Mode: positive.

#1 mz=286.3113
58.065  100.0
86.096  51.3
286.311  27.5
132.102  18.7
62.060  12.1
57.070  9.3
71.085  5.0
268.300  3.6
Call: Tentative composition C18H40NO+. Retention 9.8 min.
Peaks:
- 57.070 = C4H9+
- 58.065 = C3H8N+
- 62.060 = C2H8NO+
- 71.085 = C5H11+
- 86.096 = C5H12N+
- 286.311 = C18H40NO+ precursor

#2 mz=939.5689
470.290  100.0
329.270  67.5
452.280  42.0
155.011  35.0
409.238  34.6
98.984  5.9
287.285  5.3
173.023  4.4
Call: Composition C42H89N2O16P2+; not identified further. Class: Glycerophospholipids. Retention 9.7 min.
Peaks:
- 98.984 = H4O4P+
- 155.011 = C3H8O5P+
- 329.270 = C22H35NO+•
- 452.280 = C28H38NO4+
- 470.290 = C28H40NO5+

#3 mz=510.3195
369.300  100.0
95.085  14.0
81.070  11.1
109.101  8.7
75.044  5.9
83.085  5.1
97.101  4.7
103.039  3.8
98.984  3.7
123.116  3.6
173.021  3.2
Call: Composition C24H49NO8P+; not identified further. Class: Glycerophospholipids. Retention 10.1 min.
Peaks:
- 75.044 = C3H7O2+
- 81.070 = C6H9+
- 83.085 = C6H11+
- 95.085 = C7H11+
- 97.101 = C7H13+
- 109.101 = C8H13+
- 369.300 = C22H41O4+

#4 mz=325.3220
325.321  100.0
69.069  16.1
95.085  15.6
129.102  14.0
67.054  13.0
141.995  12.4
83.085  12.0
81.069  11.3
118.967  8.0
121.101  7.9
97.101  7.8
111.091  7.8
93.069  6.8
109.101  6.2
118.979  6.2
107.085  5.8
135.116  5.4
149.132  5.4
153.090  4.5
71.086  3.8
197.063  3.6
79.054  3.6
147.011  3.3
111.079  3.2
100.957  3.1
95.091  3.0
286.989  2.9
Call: Composition C20H41N2O+; not identified further. Retention 9.6 min.
Peaks:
- 67.054 = C5H7+
- 69.069 = C5H9+
- 71.086 = C5H11+
- 79.054 = C6H7+
- 81.069 = C6H9+
- 83.085 = C6H11+
- 93.069 = C7H9+
- 95.085 = C7H11+
- 97.101 = C7H13+
- 107.085 = C8H11+
- 109.101 = C8H13+
- 111.079 = C7H11O+
- 111.091 = C6H11N2+
- 121.101 = C9H13+
- 129.102 = C6H13N2O+
- 135.116 = C10H15+
- 149.132 = C11H17+
- 325.321 = C20H41N2O+ precursor

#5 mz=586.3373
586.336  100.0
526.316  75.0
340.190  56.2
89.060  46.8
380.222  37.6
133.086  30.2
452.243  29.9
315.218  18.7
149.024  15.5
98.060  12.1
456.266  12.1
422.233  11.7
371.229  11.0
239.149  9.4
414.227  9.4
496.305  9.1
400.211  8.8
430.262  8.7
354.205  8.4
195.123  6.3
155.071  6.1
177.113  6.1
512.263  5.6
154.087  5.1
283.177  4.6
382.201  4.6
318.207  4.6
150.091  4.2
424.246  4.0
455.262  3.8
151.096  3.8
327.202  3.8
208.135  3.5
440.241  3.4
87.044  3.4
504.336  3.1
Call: Ion C31H49NNaO8+, likely [M+Na]+ of C31H49NO8; structure open. Retention 9.7 min.
Peaks:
- 87.044 = C4H7O2+
- 98.060 = C5H8NO+
- 149.024 = C8H5O3+
- 150.091 = C9H12NO+
- 151.096 = C6H15O4+
- 154.087 = C8H12NO2+
- 155.071 = C8H11O3+
- 195.123 = C8H19O5+
- 239.149 = C10H23O6+
- 315.218 = C20H29NO2+•
- 318.207 = C19H28NO3+
- 327.202 = C14H31O8+
- 340.190 = C21H26NO3+
- 400.211 = C23H30NO5+
- 414.227 = C24H32NO5+
- 424.246 = C24H35NNaO4+
- 440.241 = C24H35NNaO5+
- 512.263 = C27H39NNaO7+ (loss of C4H10O)
- 586.336 = C31H49NNaO8+ precursor

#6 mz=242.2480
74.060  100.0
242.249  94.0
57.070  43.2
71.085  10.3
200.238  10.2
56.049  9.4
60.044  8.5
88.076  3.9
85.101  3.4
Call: Ion C15H32NO+, likely [M+H]+ of C15H31NO; structure open. Retention 10.9 min.
Ranked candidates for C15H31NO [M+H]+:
- N-dodecyl-N-methylacetamide, CCCCCCCCCCCCN(C)C(C)=O (0.24)
- N-tridecylacetamide, CCCCCCCCCCCCCNC(C)=O (0.08)
- other (0.68)
Peaks:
- 56.049 = C3H6N+
- 57.070 = C4H9+
- 60.044 = C2H6NO+
- 71.085 = C5H11+
- 74.060 = C3H8NO+
- 200.238 = C13H30N+ (loss of C2H2O)
- 242.249 = C15H32NO+ precursor

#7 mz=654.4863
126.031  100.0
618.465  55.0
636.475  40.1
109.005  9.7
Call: Ion C37H69NO6P+, likely [M+H]+ of C37H68NO6P; structure open. Retention 10.0 min.
Ranked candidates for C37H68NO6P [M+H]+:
- CC(CCC(O)C(O)C(O)COP(=O)(O)CCN)C1CCC2(C)C1CCC1(C)C2CCC2C3(C)CCCC(C)(C)C3CCC21C (in silico) (0.14)
- other (0.86)
Peaks:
- 109.005 = C2H6O3P+
- 126.031 = C2H9NO3P+
- 618.465 = C37H65NO4P+ (loss of 2 H2O)
- 636.475 = C37H67NO5P+ (loss of H2O)

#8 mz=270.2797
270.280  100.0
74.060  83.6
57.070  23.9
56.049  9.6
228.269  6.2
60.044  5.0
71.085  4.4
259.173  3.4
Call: Composition C17H36NO+; not identified further. Class: Carboxylic acids and derivatives. May be an in-source fragment. Retention 11.5 min.
Peaks:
- 56.049 = C3H6N+
- 57.070 = C4H9+
- 60.044 = C2H6NO+
- 71.085 = C5H11+
- 74.060 = C3H8NO+
- 228.269 = C15H34N+ (loss of C2H2O)
- 270.280 = C17H36NO+ precursor

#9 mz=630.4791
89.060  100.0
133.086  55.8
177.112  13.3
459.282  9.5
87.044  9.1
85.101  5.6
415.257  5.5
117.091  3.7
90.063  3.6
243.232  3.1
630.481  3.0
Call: Level 3: related to the [M+NH4]+ ion of Polidocanol, CCCCCCCCCCCCOCCOCCOCCOCCOCCOCCOCCOCCOCCO, with +CH2O (+30.0106 Da). Formula C31H64O11, [M+NH4]+. Treat the relationship as a lead only. Retention 10.6 min.
Peaks:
- 85.101 = C6H13+
- 87.044 = C4H7O2+
- 89.060 = C4H9O2+
- 117.091 = C6H13O2+
- 133.086 = C6H13O3+
- 177.112 = C8H17O4+
- 243.232 = C15H31O2+
- 630.481 = C31H68NO11+ precursor

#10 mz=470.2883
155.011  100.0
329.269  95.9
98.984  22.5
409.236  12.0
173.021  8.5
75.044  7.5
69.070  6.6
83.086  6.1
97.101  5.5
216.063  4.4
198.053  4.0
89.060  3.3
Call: Composition C21H45NO8P+; not identified further. Retention 9.7 min.
Peaks:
- 69.070 = C5H9+
- 75.044 = C3H7O2+
- 83.086 = C6H11+
- 97.101 = C7H13+
- 98.984 = H4O4P+
- 155.011 = C3H8O5P+
- 173.021 = C3H10O6P+
- 216.063 = C5H15NO6P+
- 329.269 = C19H37O4+
- 409.236 = C19H38O7P+ (loss of C2H7NO)

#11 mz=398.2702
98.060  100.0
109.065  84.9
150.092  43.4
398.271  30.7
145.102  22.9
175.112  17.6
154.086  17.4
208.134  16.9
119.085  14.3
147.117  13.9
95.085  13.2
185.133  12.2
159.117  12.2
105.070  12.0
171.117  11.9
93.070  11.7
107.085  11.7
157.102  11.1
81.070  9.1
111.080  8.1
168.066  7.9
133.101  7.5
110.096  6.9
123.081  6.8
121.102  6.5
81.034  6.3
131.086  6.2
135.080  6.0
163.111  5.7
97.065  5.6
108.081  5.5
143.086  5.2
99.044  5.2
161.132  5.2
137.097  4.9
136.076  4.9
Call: Tentative composition C25H36NO3+. Retention 9.9 min.
Peaks:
- 81.034 = C5H5O+
- 81.070 = C6H9+
- 93.070 = C7H9+
- 95.085 = C7H11+
- 97.065 = C6H9O+
- 98.060 = C5H8NO+
- 99.044 = C5H7O2+
- 105.070 = C8H9+
- 107.085 = C8H11+
- 108.081 = C7H10N+
- 109.065 = C7H9O+
- 110.096 = C7H12N+
- 111.080 = C7H11O+
- 119.085 = C9H11+
- 121.102 = C9H13+
- 123.081 = C8H11O+
- 131.086 = C10H11+
- 133.101 = C10H13+
- 135.080 = C9H11O+
- 136.076 = C8H10NO+
- 137.097 = C9H13O+
- 143.086 = C11H11+
- 145.102 = C11H13+
- 147.117 = C11H15+
- 150.092 = C9H12NO+
- 154.086 = C8H12NO2+
- 157.102 = C12H13+
- 159.117 = C12H15+
- 161.132 = C12H17+
- 163.111 = C11H15O+
- 168.066 = C8H10NO3+
- 171.117 = C13H15+
- 175.112 = C12H15O+
- 185.133 = C14H17+
- 208.134 = C12H18NO2+
- 398.271 = C25H36NO3+ precursor

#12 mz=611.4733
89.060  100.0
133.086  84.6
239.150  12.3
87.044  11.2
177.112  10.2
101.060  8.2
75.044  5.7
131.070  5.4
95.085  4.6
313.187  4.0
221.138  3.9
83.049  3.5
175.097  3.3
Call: Composition C32H67O10+; not identified further. Class: Organooxygen compounds. Retention 11.3 min.
Peaks:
- 75.044 = C3H7O2+
- 87.044 = C4H7O2+
- 89.060 = C4H9O2+
- 95.085 = C7H11+
- 101.060 = C5H9O2+
- 131.070 = C6H11O3+
- 133.086 = C6H13O3+
- 177.112 = C8H17O4+
- 239.150 = C10H23O6+

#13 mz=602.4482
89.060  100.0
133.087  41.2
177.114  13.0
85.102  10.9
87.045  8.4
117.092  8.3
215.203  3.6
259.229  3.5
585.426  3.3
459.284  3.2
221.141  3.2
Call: Ion C29H64NO11+, likely [M+NH4]+ of C29H60O11; structure open. Class: Organooxygen compounds. Retention 9.8 min.
Ranked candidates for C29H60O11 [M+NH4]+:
- CCCCCCCCCOCCOCCOCCOCCOCCOCCOCCOCCOCCOCCO (0.49)
- other (0.51)
Peaks:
- 85.102 = C6H13+
- 87.045 = C4H7O2+
- 89.060 = C4H9O2+
- 117.092 = C6H13O2+
- 133.087 = C6H13O3+

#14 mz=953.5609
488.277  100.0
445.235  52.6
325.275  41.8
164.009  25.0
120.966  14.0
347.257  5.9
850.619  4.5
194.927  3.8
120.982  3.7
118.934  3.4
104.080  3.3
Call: Composition C44H88N2NaO14P2+; not identified further. Class: Glycerophospholipids. Retention 10.0 min.
Peaks:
- 164.009 = C2H8NNaO4P+
- 347.257 = C20H36NaO3+

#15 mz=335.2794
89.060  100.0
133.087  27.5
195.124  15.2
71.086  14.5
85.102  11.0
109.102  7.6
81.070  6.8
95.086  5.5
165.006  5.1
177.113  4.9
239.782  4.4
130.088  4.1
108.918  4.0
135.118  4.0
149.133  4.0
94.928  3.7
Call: Ion C18H39O5+, likely [M+H]+ of C18H38O5; structure open. Class: Organooxygen compounds. Retention 10.2 min.
Ranked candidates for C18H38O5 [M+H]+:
- 2-[2-[2-(2-decoxyethoxy)ethoxy]ethoxy]ethanol, CCCCCCCCCCOCCOCCOCCOCCO (0.44)
- 2-[2-[2-[2-(8-methylnonoxy)ethoxy]ethoxy]ethoxy]ethanol, CC(C)CCCCCCCOCCOCCOCCOCCO (0.04)
- 2-[2-[2-[2-(3-methylnonoxy)ethoxy]ethoxy]ethoxy]ethanol, CCCCCCC(C)CCOCCOCCOCCOCCO (0.03)
- other (0.49)
Peaks:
- 71.086 = C5H11+
- 81.070 = C6H9+
- 85.102 = C6H13+
- 95.086 = C7H11+
- 109.102 = C8H13+

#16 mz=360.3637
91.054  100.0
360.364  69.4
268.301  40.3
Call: Composition C25H46N+; not identified further. Class: Benzene and substituted derivatives. Retention 10.1 min.
Peaks:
- 91.054 = C7H7+
- 268.301 = C18H38N+ (loss of C7H8)
- 360.364 = C25H46N+ precursor

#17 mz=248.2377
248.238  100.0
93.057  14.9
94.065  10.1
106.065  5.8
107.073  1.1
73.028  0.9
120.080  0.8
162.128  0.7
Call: Composition C17H30N+; not identified further. Class: Pyridines and derivatives. Retention 10.0 min.
Peaks:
- 93.057 = C6H7N+•
- 94.065 = C6H8N+
- 106.065 = C7H8N+
- 120.080 = C8H10N+
- 162.128 = C11H16N+ (loss of C6H14)
- 248.238 = C17H30N+ precursor

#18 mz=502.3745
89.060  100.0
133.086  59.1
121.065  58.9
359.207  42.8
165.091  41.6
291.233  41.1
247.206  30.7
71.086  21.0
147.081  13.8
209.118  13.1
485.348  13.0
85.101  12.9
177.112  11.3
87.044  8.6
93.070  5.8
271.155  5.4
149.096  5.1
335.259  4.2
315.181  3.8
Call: Composition C27H52NO7+; not identified further. Class: Benzene and substituted derivatives. Retention 10.6 min.
Peaks:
- 71.086 = C5H11+
- 85.101 = C6H13+
- 87.044 = C4H7O2+
- 93.070 = C7H9+
- 121.065 = C8H9O+
- 147.081 = C10H11O+
- 149.096 = C10H13O+
- 165.091 = C10H13O2+
- 209.118 = C12H17O3+
- 247.206 = C17H27O+
- 271.155 = C14H23O5+
- 359.207 = C18H31O7+
- 485.348 = C27H49O7+ (loss of NH3)

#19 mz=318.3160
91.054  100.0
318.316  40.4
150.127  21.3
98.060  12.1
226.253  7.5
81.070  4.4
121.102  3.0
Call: Composition C22H40N+; not identified further. Retention 9.7 min.
Ranked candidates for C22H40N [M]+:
- Benzalkonium, CCCCCCCCCCCCC[N+](C)(C)Cc1ccccc1 (0.20)
- CCCCCCCCCCC(C)[N+](C)(CC)Cc1ccccc1 (in silico) (0.06)
- other (0.74)
Peaks:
- 81.070 = C6H9+
- 91.054 = C7H7+
- 150.127 = C10H16N+
- 226.253 = C15H32N+ (loss of C7H8)
- 318.316 = C22H40N+ precursor

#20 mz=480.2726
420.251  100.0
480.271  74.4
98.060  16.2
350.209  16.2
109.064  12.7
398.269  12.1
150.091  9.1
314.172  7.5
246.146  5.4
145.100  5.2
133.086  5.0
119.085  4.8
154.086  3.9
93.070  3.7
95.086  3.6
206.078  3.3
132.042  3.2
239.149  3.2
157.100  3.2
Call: Ion C27H39NNaO5+, likely [M+Na]+ of C27H39NO5; structure open. Retention 9.9 min.
Peaks:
- 98.060 = C5H8NO+
- 109.064 = C7H9O+
- 119.085 = C9H11+
- 145.100 = C11H13+
- 150.091 = C9H12NO+
- 246.146 = C13H21NNaO2+
- 314.172 = C17H25NNaO3+
- 350.209 = C21H29NNaO2+
- 398.269 = C25H36NO3+ (loss of C2H3NaO2)
- 420.251 = C25H35NNaO3+ (loss of C2H4O2)
- 480.271 = C27H39NNaO5+ precursor

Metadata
Organism: Burkholderia
Instrument: Orbitrap ID-X
Study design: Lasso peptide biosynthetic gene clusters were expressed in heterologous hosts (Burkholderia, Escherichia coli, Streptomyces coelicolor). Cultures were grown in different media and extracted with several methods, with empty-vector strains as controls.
Sample metadata: extract: butanol; method: Orbitrap ID-X LC-MS/MS; medium: M9
Study: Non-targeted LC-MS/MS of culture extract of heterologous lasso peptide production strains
Tags: Lasso Peptides, Heterologous Production, Natural Products
